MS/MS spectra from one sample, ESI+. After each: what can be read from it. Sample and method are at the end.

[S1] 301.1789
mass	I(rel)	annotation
81.0698	5	C6H9+
95.0854	7
107.0854	5
119.0854	7	C9H11+
131.0853	6	C10H11+
157.1011	6	C12H13+
159.0800	5	C11H11O+
171.1163	6	C13H15+
183.1164	6	C14H15+
195.1162	5	C15H15+
197.1322	8	C15H17+
199.1111	9	C14H15O+
237.1633	18	C18H21+
255.1742	6	C18H23O+
265.1575	9	C19H21O+
283.1327	6
283.1682	38	C19H23O2+
301.1783	100	precursor
Call: Level 3: related to the [M+H-2H2O]+ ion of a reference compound, C=C1C(=O)OC2C1CCC(C)C(CCC(=O)O)C2(C)O, with +C4H6 (+54.0470 Da). Ion formula C19H25O3+. The link is tentative. Eluted at 8.5 min.

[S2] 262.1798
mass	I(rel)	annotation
146.0959	4
188.1430	28	C13H18N+
206.1537	100	C13H20NO+
262.1793	18	precursor
Call: The ion is C16H24NO2+. (p = 0.99). Eluted at 9.7 min.

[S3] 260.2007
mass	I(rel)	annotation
94.0651	3	C6H8N+
107.0854	3	C8H11+
109.1008	1	C8H13+
111.0439	2
121.1010	1
125.0960	2	C8H13O+
132.0807	1	C9H10N+
139.1115	3	C9H15O+
146.0957	2	C10H12N+
148.1116	1	C10H14N+
149.1325	1	C11H17+
157.1221	9
167.1429	11	C11H19O+
188.1430	4	C13H18N+
200.1430	3	C14H18N+
204.1018	3
242.1898	11	C17H24N+
260.2003	100	precursor
Call: The ion is C17H26NO+. (p = 0.97). Eluted at 10.1 min.

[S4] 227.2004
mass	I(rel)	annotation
81.0699	29	C6H9+
83.0855	30	C6H11+
85.0647	17	C5H9O+
90.9765	39
93.0699	22	C7H9+
95.0854	89	C7H11+
107.0854	46	C8H11+
109.1010	100	C8H13+
116.1068	14
121.1010	71
123.1167	45	C9H15+
135.1166	57
149.1323	57	C11H17+
151.1479	87	C11H19+
185.1323	16
186.1850	70
191.1791	86	C14H23+
209.1535	21
Call: C14H27O2+; most likely C14H26O2 as [M+H]+. No structure assigned. (p = 0.95). Eluted at 9.7 min.

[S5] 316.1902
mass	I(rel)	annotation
191.1062	5	C12H15O2+
228.1378	31	C15H18NO+
256.1690	6	C17H22NO+
266.1532	9	C18H20NO+
284.1636	100	C18H22NO2+
316.1901	23	precursor
Call: C19H26NO3+; most likely C19H25NO3 as [M+H]+. No structure assigned. (p = 0.92). Eluted at 10.4 min.

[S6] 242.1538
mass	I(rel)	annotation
81.0697	3	C6H9+
83.0855	1	C6H11+
93.0696	2	C7H9+
95.0853	5	C7H11+
96.0887	1
109.1009	2	C8H13+
119.0854	1	C9H11+
124.1202	1
131.9739	2
144.0806	7	C10H10N+
159.9694	8
172.1118	19	C12H14N+
177.9799	5
186.1273	7	C13H16N+
200.9949	2
201.2035	2
214.1587	31	C15H20N+
242.1537	100	precursor
Call: The ion is C16H20NO+. (p = 0.99). Eluted at 10.3 min.

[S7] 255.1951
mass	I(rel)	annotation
95.0853	28	C7H11+
107.0853	35	C8H11+
109.1010	62	C8H13+
111.0801	13	C7H11O+
113.0594	17	C6H9O2+
121.1009	42
135.1165	24	C10H15+
137.0958	23	C9H13O+
151.1114	19	C10H15O+
161.1322	24	C12H17+
175.1477	15	C13H19+
177.1272	15	C12H17O+
177.1633	26	C13H21+
179.1427	28	C12H19O+
191.1789	73	C14H23+
209.1166	24
219.1740	45	C15H23O+
237.1843	100	C15H25O2+
Call: The ion is C15H27O3+. (p = 1.00). Eluted at 9.2 min.

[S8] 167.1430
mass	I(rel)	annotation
79.0543	1	C6H7+
81.0699	6	C6H9+
83.0491	2	C5H7O+
84.9597	14
85.0648	2	C5H9O+
93.0698	6	C7H9+
95.0853	3	C7H11+
97.0647	5	C6H9O+
102.9701	3
107.0854	10	C8H11+
109.1010	10	C8H13+
111.0802	7	C7H11O+
121.1010	5
123.1166	4	C9H15+
125.0959	20	C8H13O+
139.1115	5	C9H15O+
149.1322	7	C11H17+
167.1428	100	precursor
Call: The ion is C11H19O+. (p = 1.00). Eluted at 10.0 min.

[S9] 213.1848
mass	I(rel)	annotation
79.0542	5	C6H7+
81.0699	38	C6H9+
83.0855	13	C6H11+
85.0647	3	C5H9O+
88.0756	3
93.0697	14	C7H9+
95.0853	67	C7H11+
97.1010	7	C7H13+
99.0802	5	C6H11O+
107.0854	17	C8H11+
109.1010	14	C8H13+
113.0959	6	C7H13O+
121.1010	26
135.1165	19	C10H15+
137.1320	7	C10H17+
149.1319	3	C11H17+
177.1634	17	C13H21+
213.1844	100	precursor
Call: C13H25O2+; most likely C13H24O2 as [M+H]+. No structure assigned. (p = 0.89). Eluted at 9.5 min.

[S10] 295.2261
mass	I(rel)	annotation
81.0699	16	C6H9+
93.0698	9	C7H9+
95.0853	13	C7H11+
107.0853	9	C8H11+
109.1011	12	C8H13+
111.0439	14	C6H7O2+
119.0852	9	C9H11+
121.1009	10
135.1165	10	C10H15+
137.0595	100	C8H9O2+
147.1165	10	C11H15+
161.0961	9	C11H13O+
203.1792	10	C15H23+
231.1740	15	C16H23O+
249.1839	11	C16H25O2+
277.1794	43
277.2154	24	C18H29O2+
295.2262	27	precursor
Call: The ion is C18H31O3+. (p = 1.00). Eluted at 10.0 min.

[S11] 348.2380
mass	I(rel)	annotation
81.0699	29	C6H9+
95.0854	100	C7H11+
109.1010	30	C8H13+
151.1480	59	C11H19+
211.1689	9	C13H23O2+
271.1902	7	C15H27O4+
Call: The ion is C17H34NO6+. (p = 1.00). Eluted at 10.0 min.

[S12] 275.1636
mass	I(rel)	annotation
95.0853	13	C7H11+
105.0698	12	C8H9+
119.0856	11	C9H11+
133.1010	12
141.0905	15	C8H13O2+
145.1009	14
159.0803	10	C11H11O+
159.1163	10	C12H15+
171.1167	11	C13H15+
173.0955	14	C12H13O+
173.1320	12	C13H17+
197.1321	16	C15H17+
215.1096	11
215.1426	100	C15H19O+
229.1583	13	C16H21O+
257.1162	19
257.1530	24	C17H21O2+
275.1626	66	precursor
Call: The ion is C17H23O3+. (p = 1.00). Eluted at 8.3 min.

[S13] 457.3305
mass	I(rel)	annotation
81.0699	67	C6H9+
83.0854	47	C6H11+
93.0696	64	C7H9+
95.0854	100	C7H11+
97.1010	40
105.0695	52	C8H9+
107.0854	93	C8H11+
109.1011	85	C8H13+
119.0853	67	C9H11+
121.1010	74
123.0803	43
123.1165	40	C9H15+
133.1009	61
145.1007	57
147.1169	54	C11H15+
157.1007	51	C12H13+
439.3292	51
457.3328	47	precursor
Call: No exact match. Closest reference: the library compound, CC(C(O)C=CC(C)(C)O)C1CCC2(C)C3C(=O)C=C4C(CCC(O)C4(C)C)C3(C)CCC12C ([M+H]+ 473.3625), shifted by -16.0313 (-CH4). Formula C29H44O4, [M+H]+. The formula is firmer than the structure. Eluted at 9.7 min.

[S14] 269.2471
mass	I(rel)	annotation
81.0699	20	C6H9+
83.0855	25	C6H11+
95.0854	34	C7H11+
97.1011	19	C7H13+
107.0853	17	C8H11+
109.1011	100	C8H13+
111.1167	22	C8H15+
121.1010	22
123.1166	71	C9H15+
127.1115	22	C8H15O+
135.1166	20	C10H15+
137.1323	39	C10H17+
149.1323	24
163.1480	19
191.1791	26	C14H23+
233.2261	19	C17H29+
241.1777	14
269.2476	14	precursor
Call: C17H33O2+; most likely C17H32O2 as [M+H]+. No structure assigned. (p = 0.83). Eluted at 10.5 min.

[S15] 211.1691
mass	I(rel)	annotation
81.0699	70	C6H9+
83.0856	39	C6H11+
93.0700	37	C7H9+
95.0855	100	C7H11+
97.1011	27	C7H13+
105.0698	32	C8H9+
107.0854	36	C8H11+
109.0646	32	C7H9O+
109.1011	58	C8H13+
119.0853	35
123.0804	31	C8H11O+
125.0958	36	C8H13O+
133.1008	49
135.1167	28	C10H15+
147.1169	26	C11H15+
175.1477	84	C13H19+
193.1578	38	C13H21O+
211.1689	27	precursor
Call: The ion is C13H23O2+. (p = 1.00). Eluted at 9.3 min.

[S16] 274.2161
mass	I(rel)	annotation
104.0492	3
132.0806	5	C9H10N+
212.1429	10	C15H18N+
213.1510	4
226.1587	12	C16H20N+
227.1664	4
254.1898	22
256.2054	100	C18H26N+
274.2153	3	precursor
Call: Tentative composition C18H28NO+. (p = 0.66). Eluted at 10.5 min.

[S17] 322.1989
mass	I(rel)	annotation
81.0698	4	C6H9+
95.0852	5	C7H11+
107.0854	6	C8H11+
109.1009	5	C8H13+
119.0851	4	C9H11+
121.1009	4
133.1008	4
157.1012	5	C12H13+
185.1321	5	C14H17+
238.1410	31	C11H21NNaO3+
241.1578	4
245.1532	6	C16H21O2+
259.1687	11
287.1633	17
287.1995	11
304.1953	5
305.1740	25
322.1989	100	precursor
Call: C16H29NNaO4+; most likely C16H29NO4 as [M+Na]+. No structure assigned. Likely class: Carboxylic acids and derivatives. This ion alone may not settle the call. (p = 0.90). Eluted at 9.4 min.

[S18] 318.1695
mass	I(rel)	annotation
165.0544	15	C9H9O3+
238.1221	9	C16H16NO+
244.0964	5	C14H14NO3+
256.1327	100	C16H18NO2+
258.1119	23	C15H16NO3+
259.1197	11	C15H17NO3+•
270.2784	5
272.1275	8	C16H18NO3+
284.1638	15
285.1715	89
318.1707	11	precursor
Call: The ion is C18H24NO4+. (p = 0.91). Eluted at 9.8 min.

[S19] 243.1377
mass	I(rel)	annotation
105.0697	100	C8H9+
151.0752	18	C9H11O2+
165.0907	35	C10H13O2+
243.1375	67	precursor
Call: The ion is C16H19O2+. Likely class: Stilbenes. (p = 1.00). Eluted at 10.4 min.

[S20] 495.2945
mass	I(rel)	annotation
81.0699	62	C6H9+
93.0697	36	C7H9+
95.0853	47	C7H11+
105.0698	41	C8H9+
107.0854	56	C8H11+
109.0646	46	C7H9O+
109.1010	66	C8H13+
119.0851	42	C9H11+
121.1011	38
123.0799	42	C8H11O+
133.1011	55
135.0802	48	C9H11O+
145.1010	36
149.0959	42	C10H13O+
151.0753	36	C9H11O2+
153.0907	37	C9H13O2+
157.1012	33	C12H13+
441.2628	100	C27H37O5+
Call: The ion is C27H43O8+. (p = 0.99). Eluted at 9.5 min.
